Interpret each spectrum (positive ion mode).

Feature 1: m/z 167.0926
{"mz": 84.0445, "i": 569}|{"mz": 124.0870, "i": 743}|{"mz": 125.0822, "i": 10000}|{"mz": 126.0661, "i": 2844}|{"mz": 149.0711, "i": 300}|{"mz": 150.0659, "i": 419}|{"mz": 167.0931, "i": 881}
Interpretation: The ion is C7H11N4O+. Likely class: Organonitrogen compounds. Confidence 0.98. Retention time: 11.7 min.
Peak assignments: 84.0445 = C4H6NO+ loss of C3H5N3; 124.0870 = C6H10N3+ loss of HNCO; 125.0822 = C5H9N4+ loss of C2H2O; 126.0661 = C5H8N3O+ loss of C2H3N; 150.0659 = C7H8N3O+ loss of NH3; 167.0931 = C7H11N4O+ precursor

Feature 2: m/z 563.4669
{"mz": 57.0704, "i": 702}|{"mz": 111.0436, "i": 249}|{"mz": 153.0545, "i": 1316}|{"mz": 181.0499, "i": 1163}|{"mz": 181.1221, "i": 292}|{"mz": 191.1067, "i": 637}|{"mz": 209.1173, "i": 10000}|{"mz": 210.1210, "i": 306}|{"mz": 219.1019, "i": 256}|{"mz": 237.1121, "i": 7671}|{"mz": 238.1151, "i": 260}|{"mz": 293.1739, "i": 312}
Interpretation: The ion is C35H63O5+. Confidence 0.98. Retention time: 10.3 min.
Peak assignments: 57.0704 = C4H9+; 153.0545 = C8H9O3+; 181.0499 = C9H9O4+; 191.1067 = C12H15O2+; 209.1173 = C12H17O3+; 237.1121 = C13H17O4+

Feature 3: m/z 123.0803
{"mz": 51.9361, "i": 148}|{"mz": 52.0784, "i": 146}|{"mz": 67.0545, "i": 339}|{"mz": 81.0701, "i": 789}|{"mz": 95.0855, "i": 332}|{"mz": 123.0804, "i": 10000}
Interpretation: C8H11O+; most likely C8H10O as [M+H]+. No structure assigned. Confidence 0.95. Retention time: 9.8 min.
Peak assignments: 67.0545 = C5H7+ loss of C3H4O; 81.0701 = C6H9+ loss of C2H2O; 95.0855 = C7H11+ loss of CO; 123.0804 = C8H11O+ precursor

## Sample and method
Source: Homo sapiens
MS platform: Q Exactive
Study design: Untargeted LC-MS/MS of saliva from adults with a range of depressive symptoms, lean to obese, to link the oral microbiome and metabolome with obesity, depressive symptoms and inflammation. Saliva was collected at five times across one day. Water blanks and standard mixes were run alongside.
This injection: extract: 80% methanol; material: saliva; time: 10:00 h
Data set: SEED - Saliva Dataset
